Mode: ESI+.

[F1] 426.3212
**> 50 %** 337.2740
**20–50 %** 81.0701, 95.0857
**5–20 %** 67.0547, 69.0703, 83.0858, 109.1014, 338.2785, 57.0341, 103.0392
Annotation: Composition C24H44NO5+; not identified further. Confidence 0.99. RT 6.1 min.
Fragment ions: 337.2740 = C21H37O3+; 109.1014 = C8H13+; 103.0392 = C4H7O3+; 95.0857 = C7H11+; 83.0858 = C6H11+; 81.0701 = C6H9+; 69.0703 = C5H9+; 67.0547 = C5H7+; 57.0341 = C3H5O+

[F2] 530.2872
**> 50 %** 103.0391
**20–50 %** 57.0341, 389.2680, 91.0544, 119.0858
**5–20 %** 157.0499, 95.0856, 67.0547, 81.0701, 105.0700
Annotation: Composition C26H45NO8P+; not identified further. Likely class: Glycerophospholipids. Confidence 0.92. RT 6.2 min.
Fragment ions: 389.2680 = C24H37O4+; 157.0499 = C7H9O4+; 119.0858 = C9H11+; 105.0700 = C8H9+; 103.0391 = C4H7O3+; 95.0856 = C7H11+; 91.0544 = C7H7+; 81.0701 = C6H9+; 67.0547 = C5H7+; 57.0341 = C3H5O+

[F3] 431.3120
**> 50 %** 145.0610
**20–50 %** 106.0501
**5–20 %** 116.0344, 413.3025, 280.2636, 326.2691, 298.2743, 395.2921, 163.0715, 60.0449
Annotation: C22H43N2O6+; most likely C22H42N2O6 as [M+H]+. No structure assigned. Confidence 0.99. RT 6.3 min.
Fragment ions: 413.3025 = C22H41N2O5+; 395.2921 = C22H39N2O4+; 326.2691 = C19H36NO3+; 298.2743 = C18H36NO2+; 280.2636 = C18H34NO+; 163.0715 = C5H11N2O4+; 145.0610 = C5H9N2O3+; 116.0344 = C4H6NO3+; 106.0501 = C3H8NO3+; 60.0449 = C2H6NO+
Candidates for C22H42N2O6 [M+H]+, with the chance of each: N-3-hydroxy-13-methyl-hexadecanoyl glycyl-serine, CC(C)CCCCCCCCCCCC(O)CC(=O)NCC(=O)NC(CO)C(=O)O (0.30); CCCCCCCCCCCCCCC(O)CC(=O)NCC(=O)NC(CO)C(=O)O (in silico) (0.03); CCCC(C)CCCCCCCCCC(O)CC(=O)NCC(=O)NC(CO)C(=O)O (0.03); not listed (0.64)

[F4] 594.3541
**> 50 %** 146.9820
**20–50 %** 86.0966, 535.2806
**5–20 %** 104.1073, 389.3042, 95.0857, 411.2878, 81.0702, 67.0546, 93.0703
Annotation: [M+Na]+ of LPC 22:4, C30H54NO7P. Confidence 0.94. RT 6.4 min.
Fragment ions: 535.2806 = C27H45NaO7P+; 146.9820 = C2H5NaO4P+; 104.1073 = C5H14NO+; 95.0857 = C7H11+; 93.0703 = C7H9+; 86.0966 = C5H12N+; 81.0702 = C6H9+; 67.0546 = C5H7+

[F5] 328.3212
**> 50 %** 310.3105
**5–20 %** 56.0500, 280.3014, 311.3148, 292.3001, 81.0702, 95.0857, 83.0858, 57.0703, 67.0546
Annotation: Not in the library, but it fragments like SPB 17:1;O2 offset by +42.0470 = +C3H6. (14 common, 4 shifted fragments) Likely C20H41NO2, observed as [M+H]+. The formula is firmer than the structure. RT 6.4 min.
Fragment ions: 310.3105 = C20H40NO+; 292.3001 = C20H38N+; 280.3014 = C19H38N+; 95.0857 = C7H11+; 83.0858 = C6H11+; 81.0702 = C6H9+; 67.0546 = C5H7+; 57.0703 = C4H9+; 56.0500 = C3H6N+

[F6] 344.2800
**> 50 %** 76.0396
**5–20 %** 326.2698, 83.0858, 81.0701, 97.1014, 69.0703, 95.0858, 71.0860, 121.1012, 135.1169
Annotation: Composition C19H38NO4+; not identified further. Confidence 1.00. RT 6.8 min.
Fragment ions: 326.2698 = C19H36NO3+; 135.1169 = C10H15+; 121.1012 = C9H13+; 97.1014 = C7H13+; 95.0858 = C7H11+; 83.0858 = C6H11+; 81.0701 = C6H9+; 76.0396 = C2H6NO2+; 71.0860 = C5H11+; 69.0703 = C5H9+

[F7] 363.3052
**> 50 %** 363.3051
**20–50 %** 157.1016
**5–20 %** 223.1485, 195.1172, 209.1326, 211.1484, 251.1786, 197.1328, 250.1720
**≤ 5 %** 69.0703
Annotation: Composition C27H39+; not identified further. Confidence 0.91. RT 6.8 min.
Fragment ions: 363.3051 = C27H39+ precursor; 250.1720 = C19H22+•; 223.1485 = C17H19+; 211.1484 = C16H19+; 209.1326 = C16H17+; 197.1328 = C15H17+; 195.1172 = C15H15+; 157.1016 = C12H13+; 69.0703 = C5H9+

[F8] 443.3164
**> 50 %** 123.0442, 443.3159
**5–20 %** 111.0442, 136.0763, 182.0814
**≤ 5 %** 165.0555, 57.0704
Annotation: C28H43O4+; most likely C28H42O4 as [M+H]+. No structure assigned. Likely class: Phenols. Confidence 0.97. RT 7.1 min.
Fragment ions: 443.3159 = C28H43O4+ precursor; 165.0555 = C9H9O3+; 123.0442 = C7H7O2+; 111.0442 = C6H7O2+; 57.0704 = C4H9+
Candidates for C28H42O4 [M+H]+, with the chance of each: 5-[16-(3,5-dihydroxyphenyl)hexadecyl]benzene-1,3-diol, Oc1cc(O)cc(CCCCCCCCCCCCCCCCc2cc(O)cc(O)c2)c1 (in silico) (0.14); not listed (0.86)

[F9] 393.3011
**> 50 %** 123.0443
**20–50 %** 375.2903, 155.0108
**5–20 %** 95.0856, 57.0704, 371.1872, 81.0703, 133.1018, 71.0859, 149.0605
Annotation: C24H41O4+; most likely C24H40O4 as [M+H]+. No structure assigned. Confidence 0.93. RT 7.2 min.
Fragment ions: 375.2903 = C24H39O3+; 149.0605 = C9H9O2+; 133.1018 = C10H13+; 123.0443 = C7H7O2+; 95.0856 = C7H11+; 81.0703 = C6H9+; 71.0859 = C5H11+; 57.0704 = C4H9+
Candidates for C24H40O4 [M+H]+, with the chance of each: O=C(O)CCCCCCCCCCCCCCCCCc1cc(O)cc(O)c1 (in silico) (0.07); Dihydromerulinic acid A, CCCCCCCCCCCCCCCCCc1cc(O)cc(O)c1C(=O)O (0.06); 18-(2,6-dihydroxyphenyl)octadecanoic acid, O=C(O)CCCCCCCCCCCCCCCCCc1c(O)cccc1O (0.03); not listed (0.84)

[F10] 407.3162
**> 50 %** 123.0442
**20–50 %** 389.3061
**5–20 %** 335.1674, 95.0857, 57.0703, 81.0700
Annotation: C25H43O4+; most likely C25H42O4 as [M+H]+. No structure assigned. Confidence 0.97. RT 7.5 min.
Fragment ions: 389.3061 = C25H41O3+; 123.0442 = C7H7O2+; 95.0857 = C7H11+; 81.0700 = C6H9+; 57.0703 = C4H9+
Candidates for C25H42O4 [M+H]+, with the chance of each: O=C(O)CCCCCCCCCCCCCCCCCCc1cc(O)cc(O)c1 (in silico) (0.11); not listed (0.89)

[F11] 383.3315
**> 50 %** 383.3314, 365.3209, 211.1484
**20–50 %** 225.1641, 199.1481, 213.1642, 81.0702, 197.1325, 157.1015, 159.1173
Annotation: Composition C27H43O+; not identified further. Confidence 1.00. RT 7.5 min.
Fragment ions: 383.3314 = C27H43O+ precursor; 365.3209 = C27H41+; 225.1641 = C17H21+; 213.1642 = C16H21+; 211.1484 = C16H19+; 199.1481 = C15H19+; 197.1325 = C15H17+; 159.1173 = C12H15+; 157.1015 = C12H13+; 81.0702 = C6H9+

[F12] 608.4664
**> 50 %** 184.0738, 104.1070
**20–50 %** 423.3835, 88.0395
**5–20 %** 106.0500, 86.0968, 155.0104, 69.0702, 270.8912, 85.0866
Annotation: Level 3: LPC 24:0 | C32H66NO7P | [M+H]+. RT 7.6 min.
Fragment ions: 423.3835 = C27H51O3+; 184.0738 = C5H15NO4P+; 155.0104 = C3H8O5P+; 106.0500 = C3H8NO3+; 104.1070 = C5H14NO+; 88.0395 = C3H6NO2+; 86.0968 = C5H12N+; 69.0702 = C5H9+

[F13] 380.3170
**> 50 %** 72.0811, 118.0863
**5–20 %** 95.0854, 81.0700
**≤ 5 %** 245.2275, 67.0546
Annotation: C23H42NO3+; most likely C23H41NO3 as [M+H]+. No structure assigned. Confidence 0.97. RT 7.7 min.
Fragment ions: 245.2275 = C18H29+; 118.0863 = C5H12NO2+; 95.0854 = C7H11+; 81.0700 = C6H9+; 72.0811 = C4H10N+; 67.0546 = C5H7+

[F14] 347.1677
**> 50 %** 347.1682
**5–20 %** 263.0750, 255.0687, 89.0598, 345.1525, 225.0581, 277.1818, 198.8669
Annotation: Not annotated. RT 7.9 min.

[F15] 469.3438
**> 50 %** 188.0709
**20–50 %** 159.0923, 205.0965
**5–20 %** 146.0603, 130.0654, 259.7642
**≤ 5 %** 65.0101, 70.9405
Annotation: C29H45N2O3+; most likely C29H44N2O3 as [M+H]+. No structure assigned. Likely class: Carboxylic acids and derivatives. Confidence 0.98. RT 8.0 min.
Fragment ions: 205.0965 = C11H13N2O2+; 188.0709 = C11H10NO2+; 159.0923 = C10H11N2+; 146.0603 = C9H8NO+; 130.0654 = C9H8N+

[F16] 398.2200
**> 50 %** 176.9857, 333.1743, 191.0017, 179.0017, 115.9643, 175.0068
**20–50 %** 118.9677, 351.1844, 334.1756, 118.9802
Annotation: Unknown. RT 8.2 min.

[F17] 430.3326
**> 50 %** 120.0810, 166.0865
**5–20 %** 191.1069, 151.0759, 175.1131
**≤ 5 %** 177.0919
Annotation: C27H44NO3+; most likely C27H43NO3 as [M+H]+. No structure assigned. Confidence 0.96. RT 8.3 min.
Fragment ions: 191.1069 = C12H15O2+; 177.0919 = C11H13O2+; 166.0865 = C9H12NO2+; 151.0759 = C9H11O2+; 120.0810 = C8H10N+

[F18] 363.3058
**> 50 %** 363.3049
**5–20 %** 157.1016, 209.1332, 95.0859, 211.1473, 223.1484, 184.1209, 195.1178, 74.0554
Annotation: Composition C27H39+; not identified further. Confidence 0.98. RT 8.4 min.
Fragment ions: 363.3049 = C27H39+ precursor; 223.1484 = C17H19+; 209.1332 = C16H17+; 195.1178 = C15H15+; 157.1016 = C12H13+; 95.0859 = C7H11+

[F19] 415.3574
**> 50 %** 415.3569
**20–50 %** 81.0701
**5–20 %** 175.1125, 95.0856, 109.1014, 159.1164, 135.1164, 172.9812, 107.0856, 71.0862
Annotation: Composition C28H47O2+; not identified further. Likely class: Steroids and steroid derivatives. Confidence 1.00. RT 9.0 min.
Fragment ions: 415.3569 = C28H47O2+ precursor; 175.1125 = C12H15O+; 159.1164 = C12H15+; 135.1164 = C10H15+; 109.1014 = C8H13+; 107.0856 = C8H11+; 95.0856 = C7H11+; 81.0701 = C6H9+; 71.0862 = C5H11+

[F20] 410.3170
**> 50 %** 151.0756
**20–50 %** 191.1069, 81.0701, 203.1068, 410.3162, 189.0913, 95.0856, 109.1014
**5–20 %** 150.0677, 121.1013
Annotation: Level 4: C28H42O2+. RT 9.1 min.
Fragment ions: 410.3162 = C28H42O2+ precursor; 203.1068 = C13H15O2+; 191.1069 = C12H15O2+; 189.0913 = C12H13O2+; 151.0756 = C9H11O2+; 150.0677 = C9H10O2+•; 121.1013 = C9H13+; 109.1014 = C8H13+; 95.0856 = C7H11+; 81.0701 = C6H9+

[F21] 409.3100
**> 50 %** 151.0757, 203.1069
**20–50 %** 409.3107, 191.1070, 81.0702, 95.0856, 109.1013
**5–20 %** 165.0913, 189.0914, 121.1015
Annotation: Composition C28H41O2+; not identified further. Confidence 0.99. RT 9.2 min.
Fragment ions: 409.3107 = C28H41O2+ precursor; 203.1069 = C13H15O2+; 191.1070 = C12H15O2+; 189.0914 = C12H13O2+; 165.0913 = C10H13O2+; 151.0757 = C9H11O2+; 121.1015 = C9H13+; 109.1013 = C8H13+; 95.0856 = C7H11+; 81.0702 = C6H9+
Candidates for C28H42O3 [M+H-H2O]+, with the chance of each: 13'-Hydroxy-gamma-tocotrienol, CC(=CCCC(C)=CCCC(C)=CCCC1(C)CCc2cc(O)c(C)c(C)c2O1)CO (0.11); not listed (0.89)

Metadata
Organism: Mus musculus
Mass spectrometer: Q Exactive
Preparation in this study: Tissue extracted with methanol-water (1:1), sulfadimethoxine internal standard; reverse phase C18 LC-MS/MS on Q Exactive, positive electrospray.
This injection: material: stomach; method: reverse phase C18, positive ESI, Q Exactive; extract: methanol-water (1:1)
Study: ABX 3D Mouse Plates 1-16
MassIVE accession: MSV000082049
